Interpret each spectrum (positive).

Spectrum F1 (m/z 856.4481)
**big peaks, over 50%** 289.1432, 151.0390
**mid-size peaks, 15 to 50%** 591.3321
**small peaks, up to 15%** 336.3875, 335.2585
Unknown. RT = 7.1 min

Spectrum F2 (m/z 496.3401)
**big peaks, over 50%** 184.0733 [C5H15NO4P+], 104.1073 [C5H14NO+]
**mid-size peaks, 15 to 50%** 496.3397 [C24H51NO7P+ precursor]
**small peaks, up to 15%** 478.3297 [C24H49NO6P+ (H2O lost)], 86.0969 [C5H12N+]
Level 3: LPC 16:0 | C24H50NO7P | [M+H]+. The spectrum gives chain length, not branching or attachment site. RT = 7.1 min

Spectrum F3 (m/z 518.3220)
**big peaks, over 50%** 459.2481 [C21H41NaO7P+ (C3H9N lost)], 104.1073 [C5H14NO+]
**mid-size peaks, 15 to 50%** 518.3207 [C24H50NNaO7P+ precursor]
**small peaks, up to 15%** 459.3132, 313.2731 [C19H37O3+], 146.9818 [C2H5NaO4P+], 86.0969 [C5H12N+]
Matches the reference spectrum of LPC 16:0: C24H50NO7P, ion [M+Na]+. Branching and the place of the chain on the backbone are not determined. (lysophosphatidylcholine). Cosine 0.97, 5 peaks. RT = 7.1 min

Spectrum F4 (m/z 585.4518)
**big peaks, over 50%** 585.4500 [C37H61O5+ precursor]
**mid-size peaks, 15 to 50%** 307.2257, 135.1168 [C10H15+], 109.1016 [C8H13+], 95.0860 [C7H11+], 67.0550 [C5H7+]
**small peaks, up to 15%** 567.4450, 566.3527, 519.5687, 367.8939, 335.2574 [C21H35O3+], 319.7950, 284.2780, 261.2206 [C18H29O+], 241.1965, 233.1908 [C16H25O+], 199.1485 [C15H19+], 159.1170 [C12H15+], 158.1767, 149.1325 [C11H17+], 147.1168 [C11H15+], 133.1007 [C10H13+], 123.1168 [C9H15+], 121.1004 [C9H13+], 119.0856 [C9H11+], 93.0707 [C7H9+], 83.0870, 81.0706 [C6H9+], 79.0550 [C6H7+], 69.0705 [C5H9+]
Composition C37H61O5+; not identified further. RT = 7.1 min

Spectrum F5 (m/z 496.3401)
**big peaks, over 50%** 184.0732 [C5H15NO4P+], 104.1073 [C5H14NO+]
**mid-size peaks, 15 to 50%** 496.3396 [C24H51NO7P+ precursor]
**small peaks, up to 15%** 478.3295 [C24H49NO6P+ (H2O lost)], 86.0969 [C5H12N+]
Fragments are those of a lysophosphatidylcholine. Mass fits LPC 16:0, C24H50NO7P, as [M+H]+. RT = 7.1 min

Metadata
Species: Citrus hystrix
Acquired on: Orbitrap Fusion
Study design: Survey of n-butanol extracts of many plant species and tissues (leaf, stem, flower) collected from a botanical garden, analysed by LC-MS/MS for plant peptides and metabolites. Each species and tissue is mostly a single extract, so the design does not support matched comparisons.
Setting: botanical garden, adult live plants
Material: leaf
Dataset: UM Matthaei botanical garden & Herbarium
Tags: Plant peptides
